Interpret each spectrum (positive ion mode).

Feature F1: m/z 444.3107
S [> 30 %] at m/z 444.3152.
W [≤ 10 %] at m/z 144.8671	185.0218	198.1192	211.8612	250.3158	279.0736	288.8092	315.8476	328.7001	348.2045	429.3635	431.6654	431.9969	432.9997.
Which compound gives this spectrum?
Not annotated. Retention 7.4 min.

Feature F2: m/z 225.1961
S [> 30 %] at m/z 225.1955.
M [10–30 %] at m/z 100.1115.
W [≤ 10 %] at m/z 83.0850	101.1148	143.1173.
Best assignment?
Dicyclohexylurea, O=C(NC1CCCCC1)NC1CCCCC1; C13H24N2O, [M+H]+. No standard was run. Class: Organic carbonic acids and derivatives. (p = 0.98). Retention 7.5 min.
Fragment ions: 83.0850 C6H11+ from *C1CCCCC1 | 100.1115 C6H14N+ from *NC1CCCCC1 | 143.1173 C7H15N2O+ from *NC(=O)NC1CCCCC1 | 225.1955 precursor
Structure candidates for C13H24N2O [M+H]+, most likely first: Dicyclohexylurea, O=C(NC1CCCCC1)NC1CCCCC1, p=98% | not listed, p=2%

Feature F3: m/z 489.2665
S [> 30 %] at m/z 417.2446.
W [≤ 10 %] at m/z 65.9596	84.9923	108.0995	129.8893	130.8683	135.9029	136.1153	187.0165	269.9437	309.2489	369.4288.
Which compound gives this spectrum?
No annotation. Retention 7.6 min.

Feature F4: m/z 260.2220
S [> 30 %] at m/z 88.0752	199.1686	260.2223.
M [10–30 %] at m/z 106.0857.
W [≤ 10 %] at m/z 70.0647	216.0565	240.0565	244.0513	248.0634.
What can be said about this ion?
Ion C14H30NO3+, likely [M+H]+ of C14H29NO3; structure open. Class: Fatty Acyls. (p = 1.00). Retention 7.6 min.
Fragment ions: 70.0647 C4H8N+ loss of C10H22O3 | 88.0752 C4H10NO+ loss of C10H20O2 | 106.0857 C4H12NO2+ loss of C10H18O | 199.1686 C12H23O2+ loss of C2H7NO | 260.2223 precursor
Structure candidates for C14H29NO3 [M+H]+, most likely first: N,N-bis(2-hydroxyethyl)decanamide, CCCCCCCCCC(=O)N(CCO)CCO, p=30% | 2-(2-hydroxyethylamino)ethyl decanoate, CCCCCCCCCC(=O)OCCNCCO, p=9% | not listed, p=61%

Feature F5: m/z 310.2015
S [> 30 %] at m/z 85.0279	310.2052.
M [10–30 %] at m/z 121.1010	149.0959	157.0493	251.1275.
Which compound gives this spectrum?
Composition C17H28NO4+; not identified further. Class: Fatty Acyls. (p = 1.00). Retention 6.2 min.
Fragment ions: 85.0279 C4H5O2+ | 121.1010 C9H13+ loss of C8H15NO4 | 149.0959 C10H13O+ loss of C7H15NO3 | 157.0493 C7H9O4+ loss of C10H19N | 251.1275 C14H19O4+ loss of C3H9N

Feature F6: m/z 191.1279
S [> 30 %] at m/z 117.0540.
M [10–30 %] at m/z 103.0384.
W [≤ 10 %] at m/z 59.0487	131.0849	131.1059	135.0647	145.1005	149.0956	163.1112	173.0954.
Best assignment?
Ion C9H19O4+, likely [M+H]+ of C9H18O4; structure open. (p = 0.95). Retention 6.1 min.
Fragment ions: 59.0487 C3H7O+ loss of C6H12O3 | 103.0384 C4H7O3+ loss of C5H12O | 117.0540 C5H9O3+ loss of C4H10O | 135.0647 C5H11O4+ loss of C4H8

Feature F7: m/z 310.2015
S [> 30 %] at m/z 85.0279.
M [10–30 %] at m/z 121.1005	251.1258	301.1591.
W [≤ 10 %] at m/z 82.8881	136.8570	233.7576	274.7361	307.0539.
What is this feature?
Composition C17H28NO4+; not identified further. Class: Fatty Acyls. (p = 0.96). Retention 6.4 min.
Fragment ions: 85.0279 C4H5O2+ | 121.1005 C9H13+ loss of C8H15NO4 | 251.1258 C14H19O4+ loss of C3H9N

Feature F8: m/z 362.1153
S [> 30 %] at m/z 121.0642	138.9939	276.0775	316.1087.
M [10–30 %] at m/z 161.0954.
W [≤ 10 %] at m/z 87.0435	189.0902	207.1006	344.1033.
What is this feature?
Neutral formula C19H20ClNO4 ([M+H]+); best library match bezafibrate, SMILES CC(C)(Oc1ccc(CCNC(=O)c2ccc(Cl)cc2)cc1)C(=O)O. Class: Benzenoids / Benzene and substituted derivatives. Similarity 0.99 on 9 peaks. Retention 7.6 min.
Fragment ions: 87.0435 C4H7O2+ from *C(C)(C)C(=O)O | 121.0642 C8H9O+ | 138.9939 C7H4ClO+ from *C(=O)c1ccc(Cl)cc1 | 161.0954 C11H13O+ | 189.0902 C12H13O2+ loss of C7H8ClNO2 | 207.1006 C12H15O3+ from *CCc1ccc(OC(C)(C)C(=O)O)cc1 | 276.0775 C15H15ClNO2+ from *Oc1ccc(CCNC(=O)c2ccc(Cl)cc2)cc1 | 316.1087 C18H19ClNO2+ loss of CH2O2 | 344.1033 C19H19ClNO3+ loss of H2O

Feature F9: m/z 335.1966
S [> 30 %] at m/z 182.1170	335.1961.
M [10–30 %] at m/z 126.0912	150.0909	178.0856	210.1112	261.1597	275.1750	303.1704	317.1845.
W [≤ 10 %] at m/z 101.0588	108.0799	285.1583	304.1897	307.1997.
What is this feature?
Ion C18H27N2O4+, likely [M+H]+ of C18H26N2O4; structure open. (p = 0.84). Retention 6.2 min.
Fragment ions: 101.0588 C5H9O2+ | 108.0799 C7H10N+ | 126.0912 C7H12NO+ | 150.0909 C9H12NO+ loss of C9H15NO3 | 178.0856 C10H12NO2+ loss of C8H15NO2 | 182.1170 C10H16NO2+ loss of C8H11NO2 | 210.1112 C11H16NO3+ loss of C7H11NO | 275.1750 C16H23N2O2+ loss of C2H4O2 | 285.1583 C17H21N2O2+ loss of CH6O2 | 307.1997 C17H27N2O3+ loss of CO | 317.1845 C18H25N2O3+ loss of H2O | 335.1961 precursor

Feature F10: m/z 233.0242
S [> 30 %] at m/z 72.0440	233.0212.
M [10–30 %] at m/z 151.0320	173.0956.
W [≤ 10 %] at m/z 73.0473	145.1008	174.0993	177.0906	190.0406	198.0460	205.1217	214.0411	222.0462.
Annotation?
Unassigned. Retention 7.0 min.

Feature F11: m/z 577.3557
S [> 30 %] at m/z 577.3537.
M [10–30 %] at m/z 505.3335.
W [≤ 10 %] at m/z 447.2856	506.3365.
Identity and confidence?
Ion C27H54NaO11+, likely [M+Na]+ of C27H54O11; structure open. Class: Organooxygen compounds. This ion alone may not settle the call. (p = 0.91). Retention 7.8 min.

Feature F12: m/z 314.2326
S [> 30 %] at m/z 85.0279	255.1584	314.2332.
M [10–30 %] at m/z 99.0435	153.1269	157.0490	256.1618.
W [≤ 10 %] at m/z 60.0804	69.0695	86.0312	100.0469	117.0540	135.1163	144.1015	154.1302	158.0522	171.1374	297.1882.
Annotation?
acylcarnitine; CAR 10:1; C17H31NO4; [M+H]+. Retention 7.1 min.
Fragment ions: 60.0804 C3H10N+ | 85.0279 C4H5O2+ | 99.0435 C5H7O2+ | 135.1163 C10H15+ loss of C7H17NO4 | 144.1015 C7H14NO2+ loss of C10H18O2 | 153.1269 C10H17O+ loss of C7H15NO3 | 157.0490 C7H9O4+ loss of C10H23N | 171.1374 C10H19O2+ loss of C7H13NO2 | 255.1584 C14H23O4+ loss of C3H9N | 314.2332 precursor

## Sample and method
Source given for the study: environmental samples
MS platform: LTQ Orbitrap Elite
Sample: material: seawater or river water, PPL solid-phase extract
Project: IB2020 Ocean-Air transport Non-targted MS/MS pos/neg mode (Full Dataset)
